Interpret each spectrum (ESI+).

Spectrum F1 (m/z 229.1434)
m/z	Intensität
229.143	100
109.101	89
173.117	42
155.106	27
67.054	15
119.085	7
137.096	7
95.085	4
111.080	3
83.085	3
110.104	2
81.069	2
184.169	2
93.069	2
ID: C12H21O4+; most likely C12H20O4 as [M+H]+. No structure assigned. Confidence 0.94. Observed at 283 s.

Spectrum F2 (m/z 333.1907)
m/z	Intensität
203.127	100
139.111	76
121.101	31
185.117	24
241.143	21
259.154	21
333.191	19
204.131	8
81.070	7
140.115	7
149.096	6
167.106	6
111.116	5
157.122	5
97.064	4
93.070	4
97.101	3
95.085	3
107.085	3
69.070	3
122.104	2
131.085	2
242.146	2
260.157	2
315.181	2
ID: Assigned ions: 203.127 C10H19O4+, 185.117 C10H17O3+, 139.111 C9H15O+, 121.101 C9H13+. C16H29O7+; most likely C16H28O7 as [M+H]+. No structure assigned. Confidence 0.93. Observed at 284 s.

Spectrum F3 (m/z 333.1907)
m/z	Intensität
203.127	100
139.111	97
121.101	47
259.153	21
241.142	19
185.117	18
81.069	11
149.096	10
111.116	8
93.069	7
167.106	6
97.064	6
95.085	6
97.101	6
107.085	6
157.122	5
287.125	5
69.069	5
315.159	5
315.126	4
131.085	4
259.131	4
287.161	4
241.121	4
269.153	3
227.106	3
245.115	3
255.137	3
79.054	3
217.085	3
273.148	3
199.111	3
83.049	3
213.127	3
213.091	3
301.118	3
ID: Fragment formulas: 203.127 C10H19O4+, 139.111 C9H15O+, 121.101 C9H13+. C16H29O7+; most likely C16H28O7 as [M+H]+. No structure assigned. Confidence 0.92. Observed at 285 s.

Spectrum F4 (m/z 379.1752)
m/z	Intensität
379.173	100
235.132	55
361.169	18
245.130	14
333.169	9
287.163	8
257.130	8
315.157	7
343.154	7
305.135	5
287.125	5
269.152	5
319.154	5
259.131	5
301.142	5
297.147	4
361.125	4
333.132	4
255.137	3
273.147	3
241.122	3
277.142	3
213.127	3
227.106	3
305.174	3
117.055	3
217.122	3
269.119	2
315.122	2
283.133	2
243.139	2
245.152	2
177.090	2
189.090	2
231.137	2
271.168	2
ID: Assigned ions: 333.169 C19H25O5+, 235.132 C14H19O3+. C20H27O7+; most likely C20H26O7 as [M+H]+. No structure assigned. Confidence 0.90. Observed at 315 s.

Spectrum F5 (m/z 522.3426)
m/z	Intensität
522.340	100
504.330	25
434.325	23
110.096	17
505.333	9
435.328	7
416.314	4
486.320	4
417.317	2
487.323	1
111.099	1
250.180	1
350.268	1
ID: Tentative composition C29H48NO7+. Confidence 0.70. Observed at 359 s.

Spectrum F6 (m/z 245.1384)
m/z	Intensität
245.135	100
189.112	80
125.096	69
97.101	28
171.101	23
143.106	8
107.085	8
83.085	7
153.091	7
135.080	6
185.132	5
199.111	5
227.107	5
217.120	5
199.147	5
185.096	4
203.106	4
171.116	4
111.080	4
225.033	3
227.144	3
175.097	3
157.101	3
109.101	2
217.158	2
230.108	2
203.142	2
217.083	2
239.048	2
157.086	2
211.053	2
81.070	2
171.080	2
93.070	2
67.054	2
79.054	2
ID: Fragment formulas: 189.112 C9H17O4+, 125.096 C8H13O+. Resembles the [M+H]+ spectrum of Diethyl 2-methyl-3-oxosuccinate (CCOC(=O)C(=O)C(C)C(=O)OCC, m/z 203.0914); the precursor differs by +C3H6. Ion C12H21O5+, neutral C12H20O5. The formula is firmer than the structure. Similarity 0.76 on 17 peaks. Observed at 340 s.

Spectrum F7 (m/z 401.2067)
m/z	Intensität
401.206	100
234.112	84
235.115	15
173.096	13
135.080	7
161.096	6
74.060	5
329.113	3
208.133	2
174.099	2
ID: Peaks explained: 234.112 C13H16NO3+, 173.096 C12H13O+, 161.096 C11H13O+, 135.080 C9H11O+. C22H29N2O5+; most likely C22H28N2O5 as [M+H]+. No structure assigned. Confidence 0.86. Observed at 312 s.
Chance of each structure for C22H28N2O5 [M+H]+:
- CC(Cc1ccc(OCC2CNC(=O)O2)cc1)NCC(O)COc1ccccc1 (in silico), p=0.20
- something else, p=0.80

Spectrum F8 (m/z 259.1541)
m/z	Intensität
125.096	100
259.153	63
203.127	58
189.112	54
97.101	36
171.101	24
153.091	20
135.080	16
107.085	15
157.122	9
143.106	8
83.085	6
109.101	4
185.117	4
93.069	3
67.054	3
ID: Fragment formulas: 203.127 C10H19O4+, 189.112 C9H17O4+, 125.096 C8H13O+. C13H23O5+; most likely C13H22O5 as [M+H]+. No structure assigned. Confidence 0.86. Observed at 339 s.
Chance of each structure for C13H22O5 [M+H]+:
- COC(=O)CCCCCCCC(=O)OCC1CO1 (in silico), p=0.05
- 9-[(3-methyloxiran-2-yl)methoxy]-9-oxononanoic acid, CC1OC1COC(=O)CCCCCCCC(=O)O, p=0.04
- 10-(oxiran-2-ylmethoxy)-10-oxodecanoic acid, O=C(O)CCCCCCCCC(=O)OCC1CO1, p=0.03
- something else, p=0.88

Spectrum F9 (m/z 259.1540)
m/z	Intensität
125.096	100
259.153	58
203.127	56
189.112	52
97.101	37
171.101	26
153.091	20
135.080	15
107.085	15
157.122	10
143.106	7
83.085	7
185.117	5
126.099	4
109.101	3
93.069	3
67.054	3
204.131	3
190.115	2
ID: Assigned ions: 203.127 C10H19O4+, 189.112 C9H17O4+, 125.096 C8H13O+. Composition C13H23O5+; not identified further. Confidence 1.00. Observed at 327 s.

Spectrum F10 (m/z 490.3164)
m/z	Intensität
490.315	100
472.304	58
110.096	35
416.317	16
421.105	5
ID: Fragment formulas: 472.304 C28H42NO5+, 110.096 C7H12N+. Composition C28H44NO6+; not identified further. Confidence 0.99. Observed at 365 s.
Chance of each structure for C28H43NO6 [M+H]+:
- Borrelidin, CC1CC(C)CC(C)C(O)C(C#N)=CC=CCC(C2CCCC2C(=O)O)OC(=O)CC(O)C(C)C1, p=0.18
- something else, p=0.82

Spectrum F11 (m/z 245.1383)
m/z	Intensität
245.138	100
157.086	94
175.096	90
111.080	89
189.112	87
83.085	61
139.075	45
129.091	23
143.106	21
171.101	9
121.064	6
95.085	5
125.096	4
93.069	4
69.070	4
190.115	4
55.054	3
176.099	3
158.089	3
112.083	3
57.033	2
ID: Assigned ions: 175.096 C8H15O4+, 157.086 C8H13O3+. Composition C12H21O5+; not identified further. Confidence 0.97. Observed at 292 s.

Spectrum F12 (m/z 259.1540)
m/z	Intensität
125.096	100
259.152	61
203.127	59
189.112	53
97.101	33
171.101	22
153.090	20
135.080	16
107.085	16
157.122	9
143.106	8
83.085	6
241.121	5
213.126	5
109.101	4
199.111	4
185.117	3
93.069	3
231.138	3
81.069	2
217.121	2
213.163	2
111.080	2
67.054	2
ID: Main product ions: 203.127 C10H19O4+, 189.112 C9H17O4+, 171.101 C9H15O3+, 153.090 C9H13O2+, 125.096 C8H13O+, 97.101 C7H13+. C13H23O5+; most likely C13H22O5 as [M+H]+. No structure assigned. Confidence 0.70. Observed at 341 s.

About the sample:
Source given for the study: environmental samples
MS platform: LTQ Orbitrap Elite
Preparation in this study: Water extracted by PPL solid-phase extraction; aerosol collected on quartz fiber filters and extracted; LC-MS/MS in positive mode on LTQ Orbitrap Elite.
Run details: extract: PPL solid-phase extraction; site: Imperial Beach; setting: surf zone; latitude and longitude as deposited: 32.58 N, 117.13 W; material: seawater or river water; method: LC-MS/MS positive mode, LTQ Orbitrap Elite
Study: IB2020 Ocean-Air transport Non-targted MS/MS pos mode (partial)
